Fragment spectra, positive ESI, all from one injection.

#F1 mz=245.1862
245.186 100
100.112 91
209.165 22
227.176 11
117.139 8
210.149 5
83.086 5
Ion C12H25N2O3+, likely [M+H]+ of C12H24N2O3; structure open. Estimated probability 0.99. RT 126 s.
Chance of each structure for C12H24N2O3 [M+H]+: 6-(6-aminohexylamino)-6-oxohexanoic acid, NCCCCCCNC(=O)CCCCC(=O)O (in silico), p=22%; something else, p=78%
Assigned peaks: 245.186 precursor; 227.176 C12H23N2O2+ loss of H2O; 210.149 C12H20NO2+ loss of H2O + NH3; 209.165 C12H21N2O+ loss of 2 H2O; 117.139 C6H17N2+ loss of C6H8O3; 100.112 C6H14N+ loss of C6H11NO3; 83.086 C6H11+ loss of C6H14N2O3

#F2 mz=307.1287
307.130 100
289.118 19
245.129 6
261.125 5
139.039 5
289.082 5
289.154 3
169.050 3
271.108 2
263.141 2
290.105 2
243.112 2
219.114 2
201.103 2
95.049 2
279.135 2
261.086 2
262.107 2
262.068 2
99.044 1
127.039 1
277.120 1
The ion is C15H19N2O5+. Estimated probability 1.00. RT 121 s.
Assigned peaks: 307.130 precursor; 289.118 C15H17N2O4+ loss of H2O; 279.135 C14H19N2O4+ loss of CO; 271.108 C15H15N2O3+ loss of 2 H2O; 262.107 C14H16NO4+ loss of CH3NO; 261.125 C14H17N2O3+ loss of CH2O2; 261.086 C13H13N2O4+ loss of C2H6O; 245.129 C14H17N2O2+ loss of CH2O3; 243.112 C14H15N2O2+ loss of CH2O2 + H2O; 219.114 C12H15N2O2+ loss of C3H4O3; 201.103 C12H13N2O+ loss of C3H6O4; 169.050 C8H9O4+ loss of C7H10N2O; 139.039 C7H7O3+ loss of C8H12N2O2; 127.039 C6H7O3+ loss of C9H12N2O2; 99.044 C5H7O2+; 95.049 C6H7O+

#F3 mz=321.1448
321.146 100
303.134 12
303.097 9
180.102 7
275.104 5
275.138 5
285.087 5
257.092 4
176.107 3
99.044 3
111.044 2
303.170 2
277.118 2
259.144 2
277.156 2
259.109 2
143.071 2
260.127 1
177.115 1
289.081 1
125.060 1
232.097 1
The ion is C16H21N2O5+. Estimated probability 0.98. RT 122 s.
Assigned peaks: 321.146 precursor; 303.134 C16H19N2O4+ loss of H2O; 277.156 C15H21N2O3+ loss of CO2; 277.118 C14H17N2O4+ loss of C2H4O; 275.138 C15H19N2O3+ loss of CH2O2; 275.104 C14H15N2O4+ loss of C2H6O; 260.127 C15H18NO3+ loss of CH3NO2; 259.144 C15H19N2O2+ loss of CH2O3; 259.109 C14H15N2O3+ loss of C2H6O2; 257.092 C14H13N2O3+ loss of C2H8O2; 232.097 C13H14NO3+ loss of C3H7NO2; 180.102 C10H14NO2+ loss of C6H7NO3; 177.115 C11H15NO+•; 176.107 C11H14NO+ loss of C5H7NO4; 143.071 C7H11O3+ loss of C9H10N2O2; 125.060 C7H9O2+ loss of C9H12N2O3; 111.044 C6H7O2+; 99.044 C5H7O2+

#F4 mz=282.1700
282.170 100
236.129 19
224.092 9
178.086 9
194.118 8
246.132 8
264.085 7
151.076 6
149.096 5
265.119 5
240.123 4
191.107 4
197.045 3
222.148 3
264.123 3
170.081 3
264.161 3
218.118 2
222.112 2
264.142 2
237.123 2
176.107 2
Ion C15H24NO4+, likely [M+H]+ of C15H23NO4; structure open. Estimated probability 0.89. RT 125 s.
Assigned peaks: 282.170 precursor; 264.161 C15H22NO3+ loss of H2O; 240.123 C12H18NO4+ loss of C3H6; 236.129 C13H18NO3+ loss of C2H6O; 224.092 C11H14NO4+ loss of C4H10; 222.148 C13H20NO2+ loss of C2H4O2; 222.112 C12H16NO3+ loss of C3H8O; 218.118 C13H16NO2+ loss of C2H8O2; 194.118 C11H16NO2+ loss of C4H8O2; 191.107 C12H15O2+ loss of C3H9NO2; 178.086 C10H12NO2+ loss of C5H12O2; 176.107 C11H14NO+ loss of C4H10O3; 170.081 C8H12NO3+ loss of C7H12O; 151.076 C9H11O2+ loss of C6H13NO2; 149.096 C10H13O+ loss of C5H11NO3

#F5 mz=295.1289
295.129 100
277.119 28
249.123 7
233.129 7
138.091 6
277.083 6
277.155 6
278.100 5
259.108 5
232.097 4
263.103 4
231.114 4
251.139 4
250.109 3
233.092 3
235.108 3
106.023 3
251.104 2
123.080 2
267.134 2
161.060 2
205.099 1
The ion is C14H19N2O5+. Estimated probability 1.00. RT 125 s.
Assigned peaks: 295.129 precursor; 277.119 C14H17N2O4+ loss of H2O; 267.134 C13H19N2O4+ loss of CO; 263.103 C13H15N2O4+ loss of CH4O; 259.108 C14H15N2O3+ loss of 2 H2O; 251.139 C13H19N2O3+ loss of CO2; 250.109 C13H16NO4+ loss of CH3NO; 249.123 C13H17N2O3+ loss of CH2O2; 235.108 C12H15N2O3+ loss of C2H4O2; 233.129 C13H17N2O2+ loss of CH2O3; 233.092 C12H13N2O3+ loss of C2H6O2; 232.097 C13H14NO3+ loss of CH5NO2; 231.114 C13H15N2O2+ loss of CH2O2 + H2O; 161.060 C10H9O2+ loss of C4H10N2O3; 138.091 C8H12NO+ loss of C6H7NO4; 123.080 C8H11O+ loss of C6H8N2O4

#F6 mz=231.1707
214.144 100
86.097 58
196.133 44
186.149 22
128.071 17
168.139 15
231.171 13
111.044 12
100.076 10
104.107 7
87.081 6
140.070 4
Ion C11H23N2O3+, likely [M+H]+ of C11H22N2O3; structure open. Class: Fatty Acyls. Estimated probability 0.73. RT 142 s.
Chance of each structure for C11H22N2O3 [M+H]+: NC(=O)CCCCC(=O)NCCCCCO (in silico), p=14%; something else, p=86%
Assigned peaks: 231.171 precursor; 214.144 C11H20NO3+ loss of NH3; 196.133 C11H18NO2+ loss of H2O + NH3; 186.149 C10H20NO2+ loss of CH3NO; 168.139 C10H18NO+ loss of CH5NO2; 128.071 C6H10NO2+ loss of C5H13NO; 111.044 C6H7O2+ loss of C5H16N2O; 104.107 C5H14NO+ loss of C6H9NO2; 100.076 C5H10NO+ loss of C6H13NO2; 87.081 C5H11O+ loss of C6H12N2O2; 86.097 C5H12N+ loss of C6H11NO3

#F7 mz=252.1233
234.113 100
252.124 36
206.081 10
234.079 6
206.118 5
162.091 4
Ion C13H18NO4+, likely [M+H]+ of C13H17NO4; structure open. Estimated probability 0.93. RT 135 s.
Assigned peaks: 252.124 precursor; 234.113 C13H16NO3+ loss of H2O; 206.118 C12H16NO2+ loss of CH2O2; 206.081 C11H12NO3+ loss of C2H6O; 162.091 C10H12NO+ loss of C3H6O3

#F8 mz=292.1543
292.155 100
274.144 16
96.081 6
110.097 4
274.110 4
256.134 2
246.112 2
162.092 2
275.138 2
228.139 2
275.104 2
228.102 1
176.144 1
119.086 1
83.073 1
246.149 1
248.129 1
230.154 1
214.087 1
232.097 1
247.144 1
Ion C16H22NO4+, likely [M+H]+ of C16H21NO4; structure open. Estimated probability 0.94. RT 133 s.
Assigned peaks: 292.155 precursor; 274.144 C16H20NO3+ loss of H2O; 256.134 C16H18NO2+ loss of 2 H2O; 248.129 C14H18NO3+ loss of C2H4O; 246.149 C15H20NO2+ loss of CH2O2; 246.112 C14H16NO3+ loss of C2H6O; 232.097 C13H14NO3+ loss of C3H8O; 230.154 C15H20NO+ loss of CH2O3; 228.139 C15H18NO+ loss of CH2O2 + H2O; 228.102 C14H14NO2+ loss of C2H8O2; 214.087 C13H12NO2+ loss of C3H10O2; 176.144 C12H18N+ loss of C4H4O4; 162.092 C10H12NO+ loss of C6H10O3; 119.086 C9H11+ loss of C7H11NO4; 110.097 C7H12N+ loss of C9H10O4; 96.081 C6H10N+ loss of C10H12O4

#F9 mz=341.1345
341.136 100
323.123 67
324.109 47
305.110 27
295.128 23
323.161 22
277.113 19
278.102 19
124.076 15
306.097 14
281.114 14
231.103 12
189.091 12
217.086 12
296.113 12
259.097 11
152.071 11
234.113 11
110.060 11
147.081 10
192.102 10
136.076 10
The ion is C15H21N2O7+. Estimated probability 0.99. RT 147 s.
Assigned peaks: 341.136 precursor; 324.109 C15H18NO7+ loss of NH3; 323.123 C15H19N2O6+ loss of H2O; 306.097 C15H16NO6+ loss of H2O + NH3; 296.113 C14H18NO6+ loss of CH3NO; 295.128 C14H19N2O5+ loss of CH2O2; 281.114 C13H17N2O5+ loss of C2H4O2; 278.102 C14H16NO5+ loss of CH5NO2; 234.113 C13H16NO3+ loss of C2H5NO4; 231.103 C14H15O3+ loss of CH6N2O4; 217.086 C13H13O3+ loss of C2H8N2O4; 192.102 C11H14NO2+ loss of C4H7NO5; 189.091 C12H13O2+ loss of C3H8N2O5; 152.071 C8H10NO2+ loss of C7H11NO5; 147.081 C10H11O+ loss of C5H10N2O6; 136.076 C8H10NO+; 124.076 C7H10NO+; 110.060 C6H8NO+

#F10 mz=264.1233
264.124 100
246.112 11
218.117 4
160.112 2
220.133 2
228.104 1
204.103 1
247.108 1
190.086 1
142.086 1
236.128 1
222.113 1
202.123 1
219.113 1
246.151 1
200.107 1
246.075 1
The ion is C14H18NO4+. Estimated probability 1.00. RT 118 s.
Assigned peaks: 264.124 precursor; 246.112 C14H16NO3+ loss of H2O; 236.128 C13H18NO3+ loss of CO; 222.113 C12H16NO3+ loss of C2H2O; 220.133 C13H18NO2+ loss of CO2; 218.117 C13H16NO2+ loss of CH2O2; 204.103 C12H14NO2+ loss of C2H4O2; 202.123 C13H16NO+ loss of CH2O3; 200.107 C13H14NO+ loss of CH2O2 + H2O; 190.086 C11H12NO2+ loss of C3H6O2; 160.112 C11H14N+ loss of C3H4O4; 142.086 C7H12NO2+ loss of C7H6O2

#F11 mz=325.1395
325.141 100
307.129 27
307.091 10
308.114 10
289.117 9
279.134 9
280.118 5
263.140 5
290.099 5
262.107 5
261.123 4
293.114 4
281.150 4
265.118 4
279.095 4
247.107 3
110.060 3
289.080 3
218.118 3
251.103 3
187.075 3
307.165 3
The ion is C15H21N2O6+. Estimated probability 0.99. RT 128 s.
Assigned peaks: 325.141 precursor; 308.114 C15H18NO6+ loss of NH3; 307.129 C15H19N2O5+ loss of H2O; 293.114 C14H17N2O5+ loss of CH4O; 289.117 C15H17N2O4+ loss of 2 H2O; 281.150 C14H21N2O4+ loss of CO2; 280.118 C14H18NO5+ loss of CH3NO; 279.134 C14H19N2O4+ loss of CH2O2; 265.118 C13H17N2O4+ loss of C2H4O2; 263.140 C14H19N2O3+ loss of CH2O3; 262.107 C14H16NO4+ loss of CH5NO2; 261.123 C14H17N2O3+ loss of CH2O2 + H2O; 251.103 C12H15N2O4+ loss of C3H6O2; 247.107 C13H15N2O3+ loss of C2H6O3; 218.118 C13H16NO2+ loss of C2H5NO4; 187.075 C12H11O2+ loss of C3H10N2O4; 110.060 C6H8NO+

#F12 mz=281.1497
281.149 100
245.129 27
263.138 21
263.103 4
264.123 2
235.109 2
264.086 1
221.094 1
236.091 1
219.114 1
The ion is C14H21N2O4+. Estimated probability 0.99. RT 126 s.
Assigned peaks: 281.149 precursor; 264.123 C14H18NO4+ loss of NH3; 263.138 C14H19N2O3+ loss of H2O; 245.129 C14H17N2O2+ loss of 2 H2O; 236.091 C12H14NO4+ loss of C2H7N

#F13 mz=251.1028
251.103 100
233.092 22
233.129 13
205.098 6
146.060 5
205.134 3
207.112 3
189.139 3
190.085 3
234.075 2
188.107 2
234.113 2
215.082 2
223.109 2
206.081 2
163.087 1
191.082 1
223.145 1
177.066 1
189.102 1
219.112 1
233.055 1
The ion is C12H15N2O4+. Estimated probability 0.98. RT 128 s.
Assigned peaks: 251.103 precursor; 233.092 C12H13N2O3+ loss of H2O; 223.109 C11H15N2O3+ loss of CO; 215.082 C12H11N2O2+ loss of 2 H2O; 206.081 C11H12NO3+ loss of CH3NO; 205.098 C11H13N2O2+ loss of CH2O2; 191.082 C10H11N2O2+ loss of C2H4O2; 190.085 C11H12NO2+ loss of CH3NO2; 189.102 C11H13N2O+ loss of CH2O3; 177.066 C9H9N2O2+ loss of C3H6O2; 163.087 C9H11N2O+ loss of C3H4O3; 146.060 C9H8NO+ loss of C3H7NO3

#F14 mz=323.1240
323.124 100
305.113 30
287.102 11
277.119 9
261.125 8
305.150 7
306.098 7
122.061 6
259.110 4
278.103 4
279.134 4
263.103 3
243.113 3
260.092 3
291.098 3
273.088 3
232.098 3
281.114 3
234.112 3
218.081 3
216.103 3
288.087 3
The ion is C15H19N2O6+. Estimated probability 0.99. RT 119 s.
Assigned peaks: 323.124 precursor; 306.098 C15H16NO6+ loss of NH3; 305.113 C15H17N2O5+ loss of H2O; 291.098 C14H15N2O5+ loss of CH4O; 288.087 C15H14NO5+ loss of H2O + NH3; 287.102 C15H15N2O4+ loss of 2 H2O; 281.114 C13H17N2O5+ loss of C2H2O; 279.134 C14H19N2O4+ loss of CO2; 278.103 C14H16NO5+ loss of CH3NO; 277.119 C14H17N2O4+ loss of CH2O2; 273.088 C14H13N2O4+ loss of CH6O2; 263.103 C13H15N2O4+ loss of C2H4O2; 261.125 C14H17N2O3+ loss of CH2O3; 260.092 C14H14NO4+ loss of CH5NO2; 243.113 C14H15N2O2+ loss of CH4O4; 234.112 C13H16NO3+ loss of C2H3NO3; 232.098 C13H14NO3+ loss of C2H5NO3; 218.081 C12H12NO3+ loss of C3H7NO3; 216.103 C13H14NO2+ loss of C2H5NO4; 122.061 C7H8NO+

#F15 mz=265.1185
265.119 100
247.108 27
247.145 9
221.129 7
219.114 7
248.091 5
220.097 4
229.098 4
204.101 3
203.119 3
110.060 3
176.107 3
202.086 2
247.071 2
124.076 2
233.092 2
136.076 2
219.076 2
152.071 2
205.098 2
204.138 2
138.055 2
The ion is C13H17N2O4+. Estimated probability 0.99. RT 144 s.
Assigned peaks: 265.119 precursor; 248.091 C13H14NO4+ loss of NH3; 247.108 C13H15N2O3+ loss of H2O; 233.092 C12H13N2O3+ loss of CH4O; 229.098 C13H13N2O2+ loss of 2 H2O; 221.129 C12H17N2O2+ loss of CO2; 220.097 C12H14NO3+ loss of CH3NO; 219.076 C11H11N2O3+ loss of C2H6O; 205.098 C11H13N2O2+ loss of C2H4O2; 204.101 C12H14NO2+ loss of CH3NO2; 202.086 C12H12NO2+ loss of CH5NO2; 176.107 C11H14NO+ loss of C2H3NO3; 152.071 C8H10NO2+ loss of C5H7NO2; 138.055 C7H8NO2+ loss of C6H9NO2; 136.076 C8H10NO+ loss of C5H7NO3; 124.076 C7H10NO+ loss of C6H7NO3; 110.060 C6H8NO+ loss of C7H9NO3

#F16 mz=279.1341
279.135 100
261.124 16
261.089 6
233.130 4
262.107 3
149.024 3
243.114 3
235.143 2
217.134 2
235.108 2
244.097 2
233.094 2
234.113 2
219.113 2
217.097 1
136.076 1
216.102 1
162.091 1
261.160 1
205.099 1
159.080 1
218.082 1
The ion is C14H19N2O4+. Estimated probability 0.95. RT 132 s.
Assigned peaks: 279.135 precursor; 262.107 C14H16NO4+ loss of NH3; 261.124 C14H17N2O3+ loss of H2O; 244.097 C14H14NO3+ loss of H2O + NH3; 243.114 C14H15N2O2+ loss of 2 H2O; 235.143 C13H19N2O2+ loss of CO2; 235.108 C12H15N2O3+ loss of C2H4O; 234.113 C13H16NO3+ loss of CH3NO; 219.113 C12H15N2O2+ loss of C2H4O2; 218.082 C12H12NO3+ loss of C2H7NO; 217.134 C13H17N2O+ loss of CH2O3; 217.097 C12H13N2O2+ loss of C2H6O2; 216.102 C13H14NO2+ loss of CH5NO2; 162.091 C10H12NO+ loss of C4H7NO3; 159.080 C11H11O+ loss of C3H8N2O3; 149.024 C8H5O3+ loss of C6H14N2O; 136.076 C8H10NO+ loss of C6H9NO3

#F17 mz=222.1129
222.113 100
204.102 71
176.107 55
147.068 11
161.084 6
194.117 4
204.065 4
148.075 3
Ion C12H16NO3+, likely [M+H]+ of C12H15NO3; structure open. Estimated probability 0.92. RT 150 s.
Assigned peaks: 222.113 precursor; 204.102 C12H14NO2+ loss of H2O; 194.117 C11H16NO2+ loss of CO; 176.107 C11H14NO+ loss of CH2O2; 148.075 C9H10NO+ loss of C3H6O2; 147.068 C9H9NO+•

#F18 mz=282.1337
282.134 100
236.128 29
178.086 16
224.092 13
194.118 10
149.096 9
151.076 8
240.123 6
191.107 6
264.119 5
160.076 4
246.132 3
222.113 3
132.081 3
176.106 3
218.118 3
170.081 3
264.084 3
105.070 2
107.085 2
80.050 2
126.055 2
Ion C14H20NO5+, likely [M+H]+ of C14H19NO5; structure open. Class: Carboxylic acids and derivatives. Estimated probability 0.95. RT 120 s.
Chance of each structure for C14H19NO5 [M+H]+: CC(=O)C=CC=C(C)C1CNC(C(=O)O)C1CC(=O)O (in silico), p=22%; something else, p=78%
Assigned peaks: 282.134 precursor; 240.123 C12H18NO4+ loss of C2H2O; 236.128 C13H18NO3+ loss of CH2O2; 224.092 C11H14NO4+ loss of C3H6O; 222.113 C12H16NO3+ loss of C2H4O2; 218.118 C13H16NO2+ loss of CH2O2 + H2O; 194.118 C11H16NO2+ loss of C3H4O3; 191.107 C12H15O2+ loss of C2H5NO3; 178.086 C10H12NO2+ loss of C4H8O3; 176.106 C11H14NO+ loss of C3H6O4; 170.081 C8H12NO3+ loss of C6H8O2; 160.076 C10H10NO+ loss of C4H10O4; 151.076 C9H11O2+ loss of C5H9NO3; 149.096 C10H13O+ loss of C4H7NO4; 132.081 C9H10N+ loss of C5H10O5; 126.055 C6H8NO2+ loss of C8H12O3; 107.085 C8H11+ loss of C6H9NO5; 105.070 C8H9+ loss of C6H11NO5; 80.050 C5H6N+

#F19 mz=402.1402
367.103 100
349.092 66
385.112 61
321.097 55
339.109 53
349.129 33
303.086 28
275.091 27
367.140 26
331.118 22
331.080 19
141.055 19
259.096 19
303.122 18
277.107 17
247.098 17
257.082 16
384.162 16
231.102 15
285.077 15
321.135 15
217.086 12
Ion C17H24NO10+, likely [M+NH4]+ of C17H20O10; structure open. Estimated probability 0.97. RT 139 s.
Assigned peaks: 385.112 C17H21O10+ loss of NH3; 367.103 C17H19O9+ loss of H2O + NH3; 349.092 C17H17O8+ loss of 2 H2O + NH3; 339.109 C16H19O8+ loss of CH5NO2; 331.080 C17H15O7+ loss of H9NO3; 321.097 C16H17O7+ loss of CH7NO3; 303.086 C16H15O6+ loss of CH9NO4; 285.077 C16H13O5+ loss of CH11NO5; 277.107 C15H17O5+ loss of C2H7NO5; 275.091 C15H15O5+ loss of C2H9NO5; 259.096 C15H15O4+ loss of C2H9NO6; 257.082 C15H13O4+ loss of C2H11NO6; 231.102 C14H15O3+ loss of C3H9NO7; 217.086 C13H13O3+ loss of C4H11NO7; 141.055 C7H9O3+

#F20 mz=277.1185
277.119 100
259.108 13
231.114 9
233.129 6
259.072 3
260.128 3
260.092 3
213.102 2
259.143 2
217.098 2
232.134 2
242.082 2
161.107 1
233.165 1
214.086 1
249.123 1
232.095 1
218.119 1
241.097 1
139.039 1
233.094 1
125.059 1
The ion is C14H17N2O4+. Estimated probability 1.00. RT 119 s.
Assigned peaks: 277.119 precursor; 260.092 C14H14NO4+ loss of NH3; 259.108 C14H15N2O3+ loss of H2O; 249.123 C13H17N2O3+ loss of CO; 242.082 C14H12NO3+ loss of H2O + NH3; 241.097 C14H13N2O2+ loss of 2 H2O; 233.129 C13H17N2O2+ loss of CO2; 231.114 C13H15N2O2+ loss of CH2O2; 218.119 C13H16NO2+ loss of CHNO2; 217.098 C12H13N2O2+ loss of C2H4O2; 214.086 C13H12NO2+ loss of CH5NO2; 213.102 C13H13N2O+ loss of CH2O2 + H2O; 161.107 C10H13N2+ loss of C4H4O4; 139.039 C7H7O3+ loss of C7H10N2O; 125.059 C7H9O2+ loss of C7H8N2O2

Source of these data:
Source given for the study: environmental samples
Acquired on: Q Exactive
Method: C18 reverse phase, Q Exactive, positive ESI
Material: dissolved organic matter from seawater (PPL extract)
Extract: solid phase extraction (PPL), methanol
Project: Lab ETNP 2017 and 2018
Accession: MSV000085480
